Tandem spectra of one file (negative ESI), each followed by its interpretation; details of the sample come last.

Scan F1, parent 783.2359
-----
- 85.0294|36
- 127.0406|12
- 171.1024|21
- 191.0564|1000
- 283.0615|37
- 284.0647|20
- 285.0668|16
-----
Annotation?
No confident match or formula. Energy setting: 27.5.

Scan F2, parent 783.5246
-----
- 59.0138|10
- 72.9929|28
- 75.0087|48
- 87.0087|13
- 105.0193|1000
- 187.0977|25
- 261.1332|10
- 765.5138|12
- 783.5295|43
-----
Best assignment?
Unassigned. Energy setting: 27.5.

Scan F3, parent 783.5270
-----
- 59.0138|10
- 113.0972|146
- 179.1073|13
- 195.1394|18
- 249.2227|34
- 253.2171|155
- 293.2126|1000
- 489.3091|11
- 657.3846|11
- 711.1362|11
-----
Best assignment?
No annotation. Energy setting: 27.5.

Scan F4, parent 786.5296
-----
- 78.9591|42 O3P-
- 152.9960|14
- 157.0865|43 C8H13O3-
- 224.0699|47 C7H15NO5P-
- 251.2017|146 C16H27O2-
- 253.2172|15
- 269.2125|1000 C16H29O3-
- 277.2174|422 C18H29O2-
- 293.1768|43 C17H25O4-
- 502.2950|441 C25H45NO7P-
- 532.1832|10
- 624.3679|10
- 643.8787|11
- 786.5308|86 precursor
-----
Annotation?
Tentative composition C42H77NO10P-. Energy setting: 27.5.

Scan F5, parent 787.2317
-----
- 71.0138|22
- 85.0295|23
- 93.0345|188 C6H5O-
- 101.0243|19
- 119.0503|40 C8H7O-
- 137.0244|1000 C7H5O3-
- 161.0606|16
- 163.0399|88 C9H7O3-
- 205.0503|33
- 299.0775|334 C13H15O8-
- 325.0937|16
- 367.1034|16
- 427.1241|59 C19H23O11-
- 487.1478|26
-----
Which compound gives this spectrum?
Ion formula C34H43O21-; adduct and structure open. (p = 0.91). Energy setting: 27.5.

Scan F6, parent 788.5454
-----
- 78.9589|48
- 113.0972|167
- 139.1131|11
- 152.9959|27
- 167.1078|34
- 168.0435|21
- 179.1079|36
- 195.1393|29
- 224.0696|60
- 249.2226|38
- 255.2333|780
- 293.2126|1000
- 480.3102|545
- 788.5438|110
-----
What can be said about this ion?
No confident match or formula. Energy setting: 27.5.

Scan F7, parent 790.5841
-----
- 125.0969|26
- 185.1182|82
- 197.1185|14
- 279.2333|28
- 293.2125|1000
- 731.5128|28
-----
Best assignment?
Not annotated. Energy setting: 27.5.

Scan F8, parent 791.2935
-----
- 145.0292|132 C9H5O2-
- 146.0374|136 C9H6O2-•
- 149.0242|250 C8H5O3-
- 149.0607|107 C9H9O2-
- 150.0322|839 C8H6O3-•
- 151.0403|146 C8H7O3-
- 164.0481|134 C9H8O3-•
- 165.0556|1000 C9H9O3-
- 181.0510|215 C9H9O4-
- 195.0660|262 C10H11O4-
- 595.2200|312 C32H35O11- (loss of C10H12O4)
- 743.2717|566 C41H43O13- (loss of CH4O2)
- 773.2792|140 C42H45O14- (loss of H2O)
- 791.2931|429 precursor
-----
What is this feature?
Ion formula C42H47O15-; adduct and structure open. (p = 0.96). Energy setting: 27.5.

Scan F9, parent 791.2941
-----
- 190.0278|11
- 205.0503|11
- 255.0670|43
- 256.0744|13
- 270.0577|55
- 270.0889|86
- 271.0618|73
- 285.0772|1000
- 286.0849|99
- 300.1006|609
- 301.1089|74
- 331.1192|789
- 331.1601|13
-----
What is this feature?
Unassigned. Energy setting: 27.5.

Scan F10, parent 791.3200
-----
- 59.0138|180 C2H3O2-
- 71.0138|181 C3H3O2-
- 73.0294|62 C3H5O2-
- 85.0294|54 C4H5O2-
- 89.0244|206 C3H5O3-
- 99.0087|117 C4H3O3-
- 101.0244|274 C4H5O3-
- 113.0244|173 C5H5O3-
- 119.0349|90 C4H7O4-
- 159.0302|29
- 161.0456|165 C6H9O5-
- 191.0559|30
- 263.1138|152 C11H19O7-
- 395.1562|1000 C16H27O11-
-----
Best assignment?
Ion formula C32H55O22-; adduct and structure open. (p = 0.93). Energy setting: 27.5.

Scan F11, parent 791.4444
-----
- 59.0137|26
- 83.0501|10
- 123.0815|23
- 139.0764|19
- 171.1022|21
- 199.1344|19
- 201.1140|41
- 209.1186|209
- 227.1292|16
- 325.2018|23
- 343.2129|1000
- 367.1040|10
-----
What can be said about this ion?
No confident match or formula. Energy setting: 27.5.

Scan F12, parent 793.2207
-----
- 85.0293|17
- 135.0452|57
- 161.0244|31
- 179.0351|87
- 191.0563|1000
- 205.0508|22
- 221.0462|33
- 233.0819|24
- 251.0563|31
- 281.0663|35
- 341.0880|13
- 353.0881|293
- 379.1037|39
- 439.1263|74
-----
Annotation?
Not annotated. Energy setting: 27.5.

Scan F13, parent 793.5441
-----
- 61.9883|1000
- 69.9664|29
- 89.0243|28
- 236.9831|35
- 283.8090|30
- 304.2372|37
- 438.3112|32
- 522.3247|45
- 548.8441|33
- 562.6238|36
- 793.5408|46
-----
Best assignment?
Unknown. Energy setting: 27.5.

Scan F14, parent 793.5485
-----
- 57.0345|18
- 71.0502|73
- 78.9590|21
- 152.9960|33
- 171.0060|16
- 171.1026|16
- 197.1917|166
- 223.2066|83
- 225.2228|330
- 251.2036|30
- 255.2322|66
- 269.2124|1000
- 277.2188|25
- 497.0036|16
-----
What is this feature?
Not annotated. Energy setting: 27.5.

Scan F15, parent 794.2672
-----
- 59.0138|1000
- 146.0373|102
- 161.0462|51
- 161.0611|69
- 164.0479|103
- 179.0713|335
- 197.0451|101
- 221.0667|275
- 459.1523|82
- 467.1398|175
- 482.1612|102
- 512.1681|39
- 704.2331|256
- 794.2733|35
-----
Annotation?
No confident match or formula. Energy setting: 27.5.

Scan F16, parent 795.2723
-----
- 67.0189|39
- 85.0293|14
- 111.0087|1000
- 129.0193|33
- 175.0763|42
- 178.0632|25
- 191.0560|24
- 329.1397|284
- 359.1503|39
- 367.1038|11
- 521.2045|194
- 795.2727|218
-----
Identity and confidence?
No annotation. Energy setting: 27.5.

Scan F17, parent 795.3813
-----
- 59.0138|306 C2H3O2-
- 71.0137|175 C3H3O2-
- 85.0295|55 C4H5O2-
- 89.0245|180 C3H5O3-
- 101.0245|145 C4H5O3-
- 113.0245|69 C5H5O3-
- 115.0038|84 C4H3O4-
- 133.0143|249 C4H5O5-
- 133.0508|50 C5H9O4-
- 149.0605|104 C9H9O2-
- 205.0508|52 C11H9O4-
- 274.1577|116 C17H22O3-•
- 589.3393|93 C33H49O9-
- 795.3829|1000 precursor
-----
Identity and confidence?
C40H59O16-; most likely C40H60O16 as [M-H]-. No structure assigned. (p = 0.92). Energy setting: 27.5.

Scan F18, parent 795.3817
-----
- 59.0138|311 C2H3O2-
- 61.9883|118
- 71.0138|141 C3H3O2-
- 89.0244|249 C3H5O3-
- 101.0243|201 C4H5O3-
- 113.0244|98 C5H5O3-
- 119.0347|37 C4H7O4-
- 256.1470|296 C17H20O2-•
- 340.2054|92 C22H28O3-•
- 409.2742|123 C27H37O3-
- 427.2883|156
- 520.2688|103 C28H40O9-•
- 589.3389|325 C33H49O9-
- 795.3815|1000 precursor
-----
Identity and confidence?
Ion formula C40H59O16-; adduct and structure open. (p = 0.93). Energy setting: 27.5.

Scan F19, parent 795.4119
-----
- 133.0291|12
- 134.0373|10
- 135.0451|173 C8H7O2-
- 147.1531|7
- 148.0531|94 C9H8O2-•
- 161.0244|320 C9H5O3-
- 179.0350|402 C9H7O4-
- 423.7911|7
- 453.3385|46 C30H45O3-
- 567.2900|7
- 603.3651|13
- 615.3710|79 C39H51O6- (loss of C9H8O4)
- 633.3804|347 C39H53O7- (loss of C9H6O3)
- 795.4123|1000 precursor
-----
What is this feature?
Ion formula C48H59O10-; adduct and structure open. Class: Prenol lipids. (p = 1.00). Energy setting: 27.5.

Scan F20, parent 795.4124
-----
- 114.9338|21
- 133.0293|27 C8H5O2-
- 134.0373|25
- 135.0453|244 C8H7O2-
- 137.0243|8
- 161.0244|318 C9H5O3-
- 178.0271|8
- 179.0350|484 C9H7O4-
- 453.3358|6
- 571.3777|5
- 589.3890|9
- 615.3709|101 C39H51O6- (loss of C9H8O4)
- 633.3803|433 C39H53O7- (loss of C9H6O3)
- 795.4124|1000 precursor
-----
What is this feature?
Ion formula C48H59O10-; adduct and structure open. Class: Prenol lipids. (p = 1.00). Energy setting: 27.5.

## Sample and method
Species named by the depositors: Coptis chinensis
Mass spectrometer: Q Exactive
Data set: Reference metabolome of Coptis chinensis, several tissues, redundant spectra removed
